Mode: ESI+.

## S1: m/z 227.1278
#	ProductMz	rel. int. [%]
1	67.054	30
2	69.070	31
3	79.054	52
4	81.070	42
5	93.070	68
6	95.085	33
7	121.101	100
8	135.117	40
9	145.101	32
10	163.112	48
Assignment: The ion is C12H19O4+. Estimated probability 1.00. Retention 415 s.
Peak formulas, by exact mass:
163.112 C11H15O+
145.101 C11H13+
135.117 C10H15+
121.101 C9H13+
95.085 C7H11+
93.070 C7H9+
81.070 C6H9+
79.054 C6H7+
69.070 C5H9+
67.054 C5H7+

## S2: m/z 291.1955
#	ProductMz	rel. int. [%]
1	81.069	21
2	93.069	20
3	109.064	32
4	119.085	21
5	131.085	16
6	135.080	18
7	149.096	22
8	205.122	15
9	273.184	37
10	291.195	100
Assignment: Level 3: related to the [M+H]+ ion of 8-[3-oxo-2-[(E)-pent-2-enyl]cyclopenten-1-yl]octanoic acid, CCC=CCC1=C(CCCCCCCC(=O)O)CCC1=O, with -H2 (-2.0157 Da). So [M+H]+ of C18H26O3. The scaffold is a hypothesis. Retention 445 s.
Peak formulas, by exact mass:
291.195 C18H27O3+ precursor
273.184 C18H25O2+
149.096 C10H13O+
135.080 C9H11O+
131.085 C10H11+
119.085 C9H11+
109.064 C7H9O+
93.069 C7H9+
81.069 C6H9+

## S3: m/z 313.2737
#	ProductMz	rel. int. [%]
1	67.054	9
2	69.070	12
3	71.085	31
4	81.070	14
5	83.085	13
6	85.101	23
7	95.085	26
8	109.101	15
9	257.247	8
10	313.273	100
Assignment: The ion is C19H37O3+. Estimated probability 1.00. Retention 438 s.
Peak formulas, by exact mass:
313.273 C19H37O3+ precursor
257.247 C16H33O2+
109.101 C8H13+
95.085 C7H11+
85.101 C6H13+
83.085 C6H11+
81.070 C6H9+
71.085 C5H11+
69.070 C5H9+
67.054 C5H7+

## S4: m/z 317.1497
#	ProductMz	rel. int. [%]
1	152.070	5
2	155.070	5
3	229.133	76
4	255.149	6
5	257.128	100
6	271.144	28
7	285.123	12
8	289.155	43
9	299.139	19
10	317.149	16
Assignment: The ion is C17H21N2O4+. Class: Tetrapyrroles and derivatives. Estimated probability 1.00. Retention 416 s.
Peak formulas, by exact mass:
317.149 C17H21N2O4+ precursor
299.139 C17H19N2O3+
289.155 C16H21N2O3+
285.123 C16H17N2O3+
271.144 C16H19N2O2+
257.128 C15H17N2O2+
255.149 C16H19N2O+
229.133 C14H17N2O+
155.070 C8H11O3+
152.070 C8H10NO2+

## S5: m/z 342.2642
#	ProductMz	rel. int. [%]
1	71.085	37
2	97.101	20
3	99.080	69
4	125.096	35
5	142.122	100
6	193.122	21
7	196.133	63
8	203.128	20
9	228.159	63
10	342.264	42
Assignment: Best ion formula, uncertain: C19H36NO4+. Estimated probability 0.89. Retention 428 s.
Peak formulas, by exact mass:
342.264 C19H36NO4+ precursor
228.159 C12H22NO3+
203.128 C10H19O4+
196.133 C11H18NO2+
142.122 C8H16NO+
125.096 C8H13O+
99.080 C6H11O+
97.101 C7H13+
71.085 C5H11+

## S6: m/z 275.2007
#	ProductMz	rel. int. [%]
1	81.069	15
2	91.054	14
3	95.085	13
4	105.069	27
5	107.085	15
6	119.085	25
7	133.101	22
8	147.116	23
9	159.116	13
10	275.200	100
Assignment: The ion is C18H27O2+. Class: Fatty Acyls. Estimated probability 1.00. Retention 445 s.
Peak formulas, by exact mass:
275.200 C18H27O2+ precursor
159.116 C12H15+
147.116 C11H15+
133.101 C10H13+
119.085 C9H11+
107.085 C8H11+
105.069 C8H9+
95.085 C7H11+
91.054 C7H7+
81.069 C6H9+

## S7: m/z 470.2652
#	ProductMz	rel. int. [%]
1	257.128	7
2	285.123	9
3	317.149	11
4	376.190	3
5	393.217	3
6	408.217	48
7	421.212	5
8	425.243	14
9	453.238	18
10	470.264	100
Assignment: The ion is C26H36N3O5+. Estimated probability 0.92. Retention 419 s.
Peak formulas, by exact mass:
470.264 C26H36N3O5+ precursor
453.238 C26H33N2O5+
425.243 C25H33N2O4+
421.212 C25H29N2O4+
408.217 C25H30NO4+
393.217 C24H29N2O3+
376.190 C24H26NO3+
317.149 C17H21N2O4+
285.123 C16H17N2O3+
257.128 C15H17N2O2+

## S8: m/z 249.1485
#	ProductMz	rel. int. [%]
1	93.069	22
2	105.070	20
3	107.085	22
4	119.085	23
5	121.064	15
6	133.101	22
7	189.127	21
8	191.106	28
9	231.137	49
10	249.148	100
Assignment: The ion is C15H21O3+. Estimated probability 1.00. Retention 438 s.
Peak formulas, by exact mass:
249.148 C15H21O3+ precursor
231.137 C15H19O2+
191.106 C12H15O2+
189.127 C13H17O+
133.101 C10H13+
121.064 C8H9O+
119.085 C9H11+
107.085 C8H11+
105.070 C8H9+
93.069 C7H9+

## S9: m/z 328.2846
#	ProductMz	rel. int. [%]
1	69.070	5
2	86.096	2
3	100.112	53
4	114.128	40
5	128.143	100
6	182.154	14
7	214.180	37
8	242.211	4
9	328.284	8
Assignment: The ion is C19H38NO3+. Estimated probability 0.98. Retention 448 s.
Peak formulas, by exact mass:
328.284 C19H38NO3+ precursor
214.180 C12H24NO2+
182.154 C11H20NO+
128.143 C8H18N+
114.128 C7H16N+
100.112 C6H14N+
69.070 C5H9+

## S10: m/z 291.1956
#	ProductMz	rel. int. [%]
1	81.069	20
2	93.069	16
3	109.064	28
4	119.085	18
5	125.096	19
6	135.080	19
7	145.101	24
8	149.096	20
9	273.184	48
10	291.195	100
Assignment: The ion is C18H27O3+. Estimated probability 1.00. Retention 422 s.
Peak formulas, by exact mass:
291.195 C18H27O3+ precursor
273.184 C18H25O2+
149.096 C10H13O+
145.101 C11H13+
135.080 C9H11O+
125.096 C8H13O+
119.085 C9H11+
109.064 C7H9O+
93.069 C7H9+
81.069 C6H9+

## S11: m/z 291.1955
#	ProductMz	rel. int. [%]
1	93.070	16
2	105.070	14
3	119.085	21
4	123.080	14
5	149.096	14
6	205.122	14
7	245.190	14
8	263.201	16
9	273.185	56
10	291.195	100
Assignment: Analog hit: 8-[3-oxo-2-[(E)-pent-2-enyl]cyclopenten-1-yl]octanoic acid | CCC=CCC1=C(CCCCCCCC(=O)O)CCC1=O | [M+H]+ | delta -2.0157 | -H2. So [M+H]+ of C18H26O3. Most simply two fewer hydrogens (one more ring or double bond), position undetermined. The formula is firmer than the structure. Retention 434 s.
Peak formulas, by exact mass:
291.195 C18H27O3+ precursor
273.185 C18H25O2+
245.190 C17H25O+
149.096 C10H13O+
123.080 C8H11O+
119.085 C9H11+
105.070 C8H9+
93.070 C7H9+

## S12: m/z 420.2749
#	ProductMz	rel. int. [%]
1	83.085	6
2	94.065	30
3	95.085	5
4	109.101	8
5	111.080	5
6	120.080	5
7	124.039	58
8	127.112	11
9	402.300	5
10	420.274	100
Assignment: The ion is C24H38NO5+. Estimated probability 0.98. Retention 443 s.
Peak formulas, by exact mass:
420.274 C24H38NO5+ precursor
127.112 C8H15O+
124.039 C6H6NO2+
120.080 C8H10N+
111.080 C7H11O+
109.101 C8H13+
95.085 C7H11+
94.065 C6H8N+
83.085 C6H11+

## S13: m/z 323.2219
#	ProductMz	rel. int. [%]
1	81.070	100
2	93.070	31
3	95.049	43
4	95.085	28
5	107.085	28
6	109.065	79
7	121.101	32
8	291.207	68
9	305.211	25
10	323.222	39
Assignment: The ion is C19H31O4+. Estimated probability 1.00. Retention 443 s.
Peak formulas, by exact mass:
323.222 C19H31O4+ precursor
305.211 C19H29O3+
121.101 C9H13+
109.065 C7H9O+
107.085 C8H11+
95.085 C7H11+
95.049 C6H7O+
93.070 C7H9+
81.070 C6H9+

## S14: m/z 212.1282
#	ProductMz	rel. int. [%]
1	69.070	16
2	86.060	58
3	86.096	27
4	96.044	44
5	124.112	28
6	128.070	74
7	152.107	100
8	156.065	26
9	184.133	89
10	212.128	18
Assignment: The ion is C11H18NO3+. Class: Carboxylic acids and derivatives. Estimated probability 0.98. Retention 423 s.
Peak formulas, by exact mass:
212.128 C11H18NO3+ precursor
184.133 C10H18NO2+
156.065 C7H10NO3+
152.107 C9H14NO+
128.070 C6H10NO2+
124.112 C8H14N+
96.044 C5H6NO+
86.096 C5H12N+
86.060 C4H8NO+
69.070 C5H9+

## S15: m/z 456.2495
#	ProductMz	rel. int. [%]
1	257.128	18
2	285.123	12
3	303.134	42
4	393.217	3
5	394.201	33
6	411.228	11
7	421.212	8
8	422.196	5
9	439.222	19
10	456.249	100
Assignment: The ion is C25H34N3O5+. Estimated probability 0.99. Retention 435 s.
Peak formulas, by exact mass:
456.249 C25H34N3O5+ precursor
439.222 C25H31N2O5+
411.228 C24H31N2O4+
394.201 C24H28NO4+
393.217 C24H29N2O3+
303.134 C16H19N2O4+
285.123 C16H17N2O3+
257.128 C15H17N2O2+

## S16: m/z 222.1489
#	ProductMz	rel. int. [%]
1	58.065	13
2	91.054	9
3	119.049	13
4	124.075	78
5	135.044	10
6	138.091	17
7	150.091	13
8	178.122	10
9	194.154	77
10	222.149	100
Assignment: The ion is C13H20NO2+. Estimated probability 0.99. Retention 437 s.
Peak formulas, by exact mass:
222.149 C13H20NO2+ precursor
194.154 C12H20NO+
178.122 C11H16NO+
150.091 C9H12NO+
138.091 C8H12NO+
135.044 C8H7O2+
124.075 C7H10NO+
119.049 C8H7O+
91.054 C7H7+
58.065 C3H8N+

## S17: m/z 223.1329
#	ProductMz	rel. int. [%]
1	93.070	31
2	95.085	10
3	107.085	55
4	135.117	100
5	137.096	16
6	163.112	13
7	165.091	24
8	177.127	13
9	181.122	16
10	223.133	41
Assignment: C13H19O3+; most likely C13H18O3 as [M+H]+. No structure assigned. Estimated probability 0.79. Retention 433 s.
Peak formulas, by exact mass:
223.133 C13H19O3+ precursor
181.122 C11H17O2+
177.127 C12H17O+
165.091 C10H13O2+
163.112 C11H15O+
137.096 C9H13O+
135.117 C10H15+
107.085 C8H11+
95.085 C7H11+
93.070 C7H9+

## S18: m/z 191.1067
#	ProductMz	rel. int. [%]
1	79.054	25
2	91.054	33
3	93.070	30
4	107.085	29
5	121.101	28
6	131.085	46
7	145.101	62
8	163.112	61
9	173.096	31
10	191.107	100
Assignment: The ion is C12H15O2+. Estimated probability 1.00. Retention 435 s.
Peak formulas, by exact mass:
191.107 C12H15O2+ precursor
173.096 C12H13O+
163.112 C11H15O+
145.101 C11H13+
131.085 C10H11+
121.101 C9H13+
107.085 C8H11+
93.070 C7H9+
91.054 C7H7+
79.054 C6H7+

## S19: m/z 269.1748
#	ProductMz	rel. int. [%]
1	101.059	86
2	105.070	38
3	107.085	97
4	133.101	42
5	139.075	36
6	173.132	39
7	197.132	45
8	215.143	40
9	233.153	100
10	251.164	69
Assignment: The ion is C15H25O4+. Estimated probability 1.00. Retention 419 s.
Peak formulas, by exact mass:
251.164 C15H23O3+
233.153 C15H21O2+
215.143 C15H19O+
197.132 C15H17+
173.132 C13H17+
139.075 C8H11O2+
133.101 C10H13+
107.085 C8H11+
105.070 C8H9+
101.059 C5H9O2+

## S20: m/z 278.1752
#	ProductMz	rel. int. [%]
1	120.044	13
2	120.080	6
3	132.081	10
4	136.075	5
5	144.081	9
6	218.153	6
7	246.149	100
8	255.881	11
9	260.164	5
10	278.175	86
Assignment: C16H24NO3+; most likely C16H23NO3 as [M+H]+. No structure assigned. Estimated probability 0.96. Retention 447 s.
Peak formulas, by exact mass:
278.175 C16H24NO3+ precursor
260.164 C16H22NO2+
246.149 C15H20NO2+
218.153 C14H20NO+
144.081 C10H10N+
136.075 C8H10NO+
132.081 C9H10N+
120.080 C8H10N+
120.044 C7H6NO+

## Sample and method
Instrument: Orbitrap Fusion Lumos
Method: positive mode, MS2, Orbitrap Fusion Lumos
Material: algal extract
Study: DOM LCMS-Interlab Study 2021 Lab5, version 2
